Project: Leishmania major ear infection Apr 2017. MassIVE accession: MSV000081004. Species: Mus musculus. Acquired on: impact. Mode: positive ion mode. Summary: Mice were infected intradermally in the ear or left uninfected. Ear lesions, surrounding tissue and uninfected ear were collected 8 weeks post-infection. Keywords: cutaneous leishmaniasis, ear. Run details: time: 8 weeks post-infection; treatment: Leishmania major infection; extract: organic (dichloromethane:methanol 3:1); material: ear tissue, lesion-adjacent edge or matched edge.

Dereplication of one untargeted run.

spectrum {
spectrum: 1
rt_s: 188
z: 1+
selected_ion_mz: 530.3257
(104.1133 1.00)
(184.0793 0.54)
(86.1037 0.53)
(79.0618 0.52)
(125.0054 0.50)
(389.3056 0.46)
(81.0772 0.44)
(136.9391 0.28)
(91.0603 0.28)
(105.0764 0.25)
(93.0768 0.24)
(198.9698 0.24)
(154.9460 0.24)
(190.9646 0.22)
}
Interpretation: Lipid: LPE 22:4 (C27H48NO7P, [M+H]+).
Peak formulas, by exact mass: m/z 389.3056 C25H41O3+ loss of C2H8NO4P

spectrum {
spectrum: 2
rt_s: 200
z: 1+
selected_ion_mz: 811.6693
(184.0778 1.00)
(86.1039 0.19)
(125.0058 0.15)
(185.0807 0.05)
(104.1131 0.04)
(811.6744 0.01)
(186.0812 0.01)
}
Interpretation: Likely formula C47H91N2O6P ([M+H]+, ion C47H92N2O6P+). Confidence 0.95.
Peak formulas, by exact mass: m/z 184.0778 C12H10NO+; m/z 811.6744 C47H92N2O6P+ precursor

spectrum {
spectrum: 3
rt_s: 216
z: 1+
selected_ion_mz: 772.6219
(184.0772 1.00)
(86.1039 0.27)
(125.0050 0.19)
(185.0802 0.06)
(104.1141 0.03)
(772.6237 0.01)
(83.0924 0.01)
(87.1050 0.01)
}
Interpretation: [M+H]+ of PC O-36:2, C44H86NO7P. Confidence 0.92.
Peak formulas, by exact mass: m/z 184.0772 C12H10NO+; m/z 772.6237 C44H87NO7P+ precursor

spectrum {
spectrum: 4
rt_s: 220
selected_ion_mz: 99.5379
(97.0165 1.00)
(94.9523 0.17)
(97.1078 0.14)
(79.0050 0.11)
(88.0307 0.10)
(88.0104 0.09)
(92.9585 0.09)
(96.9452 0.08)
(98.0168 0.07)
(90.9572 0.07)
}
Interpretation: Unassigned.

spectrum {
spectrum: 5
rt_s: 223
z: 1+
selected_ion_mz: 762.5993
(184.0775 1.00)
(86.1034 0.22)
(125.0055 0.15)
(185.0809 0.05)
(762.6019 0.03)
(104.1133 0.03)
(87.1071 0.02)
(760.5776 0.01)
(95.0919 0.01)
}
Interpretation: Likely formula C42H84NO8P ([M+H]+, ion C42H85NO8P+). Class: Glycerophospholipids. Confidence 0.97.
Peak formulas, by exact mass: m/z 184.0775 C12H10NO+; m/z 762.6019 C42H85NO8P+ precursor

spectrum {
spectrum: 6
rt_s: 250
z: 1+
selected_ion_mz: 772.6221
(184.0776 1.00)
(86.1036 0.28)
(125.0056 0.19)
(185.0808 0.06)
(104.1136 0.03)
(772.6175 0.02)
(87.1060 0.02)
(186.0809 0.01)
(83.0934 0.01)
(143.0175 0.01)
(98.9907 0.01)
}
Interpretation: [M+H]+ of PC O-36:2, C44H86NO7P. Confidence 0.91.
Peak formulas, by exact mass: m/z 184.0776 C12H10NO+; m/z 772.6175 C44H87NO7P+ precursor

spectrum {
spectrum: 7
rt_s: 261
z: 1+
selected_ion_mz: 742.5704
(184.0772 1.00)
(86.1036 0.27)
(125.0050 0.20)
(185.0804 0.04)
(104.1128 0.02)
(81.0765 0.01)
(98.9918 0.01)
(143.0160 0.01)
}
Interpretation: Ion formula C40H82NNaO7P+; adduct and structure open. This ion alone may not settle the call. Confidence 0.98.
Peak formulas, by exact mass: m/z 184.0772 C12H10NO+

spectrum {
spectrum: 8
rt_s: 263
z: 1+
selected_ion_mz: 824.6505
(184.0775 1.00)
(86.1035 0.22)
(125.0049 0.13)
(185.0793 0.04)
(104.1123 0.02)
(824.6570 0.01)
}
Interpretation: [M+H]+ of PC O-40:4, C48H90NO7P. Confidence 0.95.
Peak formulas, by exact mass: m/z 184.0775 C12H10NO+; m/z 824.6570 C48H91NO7P+ precursor

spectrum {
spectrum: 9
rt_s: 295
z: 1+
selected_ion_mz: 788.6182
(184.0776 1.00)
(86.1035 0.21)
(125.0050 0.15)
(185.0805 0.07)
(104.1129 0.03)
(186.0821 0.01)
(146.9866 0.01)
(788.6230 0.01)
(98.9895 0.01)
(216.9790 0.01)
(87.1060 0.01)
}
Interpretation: Likely formula C44H86NO8P ([M+H]+, ion C44H87NO8P+). Confidence 0.95.
Peak formulas, by exact mass: m/z 184.0776 C12H10NO+; m/z 788.6230 C44H87NO8P+ precursor

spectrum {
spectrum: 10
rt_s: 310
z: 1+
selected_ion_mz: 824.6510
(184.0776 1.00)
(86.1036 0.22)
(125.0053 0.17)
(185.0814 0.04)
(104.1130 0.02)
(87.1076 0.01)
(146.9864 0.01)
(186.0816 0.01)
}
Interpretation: [M+H]+ of PC O-40:4, C48H90NO7P. Confidence 0.91.
Peak formulas, by exact mass: m/z 184.0776 C12H10NO+

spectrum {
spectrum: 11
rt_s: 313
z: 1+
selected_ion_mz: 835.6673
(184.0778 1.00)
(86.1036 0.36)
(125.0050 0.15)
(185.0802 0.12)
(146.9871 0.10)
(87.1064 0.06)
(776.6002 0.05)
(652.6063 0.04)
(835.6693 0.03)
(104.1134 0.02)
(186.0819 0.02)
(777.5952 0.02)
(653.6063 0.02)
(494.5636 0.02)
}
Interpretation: Likely formula C49H91N2O6P ([M+H]+, ion C49H92N2O6P+). Confidence 1.00.
Peak formulas, by exact mass: m/z 184.0778 C12H10NO+; m/z 652.6063 C44H78NO2+ loss of C5H14NO4P; m/z 776.6002 C46H83NO6P+ loss of C3H9N; m/z 835.6693 C49H92N2O6P+ precursor

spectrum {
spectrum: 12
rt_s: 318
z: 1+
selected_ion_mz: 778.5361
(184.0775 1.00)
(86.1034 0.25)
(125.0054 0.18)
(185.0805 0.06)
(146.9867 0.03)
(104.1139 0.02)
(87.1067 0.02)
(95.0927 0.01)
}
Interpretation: Likely formula C44H76NO8P ([M+H]+, ion C44H77NO8P+). Class: Glycerophospholipids. Confidence 0.93.
Peak formulas, by exact mass: m/z 184.0775 C12H10NO+

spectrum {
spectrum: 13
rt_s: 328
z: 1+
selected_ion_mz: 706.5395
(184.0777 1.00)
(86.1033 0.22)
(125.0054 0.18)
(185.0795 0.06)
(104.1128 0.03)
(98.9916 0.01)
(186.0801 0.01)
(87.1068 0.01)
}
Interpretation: Likely formula C38H76NO8P ([M+H]+, ion C38H77NO8P+). Confidence 0.97.
Peak formulas, by exact mass: m/z 184.0777 C12H10NO+

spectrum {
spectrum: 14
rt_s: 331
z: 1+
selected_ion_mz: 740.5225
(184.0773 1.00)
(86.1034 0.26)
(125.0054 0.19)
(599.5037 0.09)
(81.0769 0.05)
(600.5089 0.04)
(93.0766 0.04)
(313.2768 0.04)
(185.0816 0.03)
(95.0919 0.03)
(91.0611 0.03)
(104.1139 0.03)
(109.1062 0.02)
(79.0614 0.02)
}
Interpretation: Ion formula C41H75NO8P+; adduct and structure open. Confidence 0.99.
Peak formulas, by exact mass: m/z 184.0773 C12H10NO+; m/z 599.5037 C39H67O4+ loss of C2H8NO4P

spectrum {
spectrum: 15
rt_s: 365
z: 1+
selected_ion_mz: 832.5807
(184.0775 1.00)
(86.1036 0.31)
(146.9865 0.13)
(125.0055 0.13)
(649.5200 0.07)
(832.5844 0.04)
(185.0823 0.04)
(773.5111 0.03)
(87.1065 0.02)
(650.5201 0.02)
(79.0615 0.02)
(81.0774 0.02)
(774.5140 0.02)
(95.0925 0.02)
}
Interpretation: Likely formula C48H82NO8P ([M+H]+, ion C48H83NO8P+). Confidence 0.91.
Peak formulas, by exact mass: m/z 184.0775 C12H10NO+

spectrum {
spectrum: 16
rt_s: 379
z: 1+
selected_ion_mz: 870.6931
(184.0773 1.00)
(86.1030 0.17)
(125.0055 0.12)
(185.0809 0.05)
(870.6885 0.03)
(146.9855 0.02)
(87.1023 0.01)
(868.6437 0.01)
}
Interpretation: Likely formula C50H96NO8P ([M+H]+, ion C50H97NO8P+). Confidence 0.91.
Peak formulas, by exact mass: m/z 184.0773 C12H10NO+; m/z 870.6885 C50H97NO8P+ precursor

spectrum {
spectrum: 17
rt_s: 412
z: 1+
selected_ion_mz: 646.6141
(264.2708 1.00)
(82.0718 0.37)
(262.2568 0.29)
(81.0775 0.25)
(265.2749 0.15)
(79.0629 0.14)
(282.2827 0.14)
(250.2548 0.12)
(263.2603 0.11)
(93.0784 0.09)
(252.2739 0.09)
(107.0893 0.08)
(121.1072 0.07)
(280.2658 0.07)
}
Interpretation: [M+H]+ of Cer 18:1;O2/24:2, C42H79NO3 (rule-based lipid annotation). Double-bond positions are not determined.
Peak formulas, by exact mass: m/z 250.2548 C17H32N+; m/z 264.2708 C18H34N+; m/z 280.2658 C18H34NO+; m/z 282.2827 C18H36NO+

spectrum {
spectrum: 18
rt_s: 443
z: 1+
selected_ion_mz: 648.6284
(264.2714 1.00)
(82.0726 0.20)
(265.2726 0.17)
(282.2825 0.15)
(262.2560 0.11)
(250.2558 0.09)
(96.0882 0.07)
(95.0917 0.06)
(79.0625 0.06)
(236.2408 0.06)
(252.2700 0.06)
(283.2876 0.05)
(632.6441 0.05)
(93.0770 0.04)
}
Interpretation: Level 3: Cer 18:1;O2/24:1 | C42H81NO3 | [M+H]+. Double-bond positions are not determined.
Peak formulas, by exact mass: m/z 250.2558 C17H32N+; m/z 252.2700 C17H34N+; m/z 262.2560 C18H32N+; m/z 264.2714 C18H34N+; m/z 282.2825 C18H36NO+

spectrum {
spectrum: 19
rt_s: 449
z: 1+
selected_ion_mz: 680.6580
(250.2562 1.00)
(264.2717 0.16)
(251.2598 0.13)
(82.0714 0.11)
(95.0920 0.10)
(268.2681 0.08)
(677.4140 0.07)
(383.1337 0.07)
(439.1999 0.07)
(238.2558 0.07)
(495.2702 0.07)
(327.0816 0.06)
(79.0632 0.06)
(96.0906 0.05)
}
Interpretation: Likely formula C43H85NO4 ([M+H]+, ion C43H86NO4+). Confidence 0.93.
Peak formulas, by exact mass: m/z 238.2558 C16H32N+; m/z 250.2562 C17H32N+; m/z 264.2717 C18H34N+

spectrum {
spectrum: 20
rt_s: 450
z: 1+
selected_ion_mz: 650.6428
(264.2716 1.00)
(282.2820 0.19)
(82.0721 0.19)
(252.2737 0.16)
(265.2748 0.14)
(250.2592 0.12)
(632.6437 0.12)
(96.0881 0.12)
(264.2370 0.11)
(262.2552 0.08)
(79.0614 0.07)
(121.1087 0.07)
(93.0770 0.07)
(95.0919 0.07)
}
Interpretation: Level 3: Cer 18:1;O2/24:0 | C42H83NO3 | [M+H]+.
Peak formulas, by exact mass: m/z 262.2552 C18H32N+; m/z 264.2716 C18H34N+; m/z 282.2820 C18H36NO+
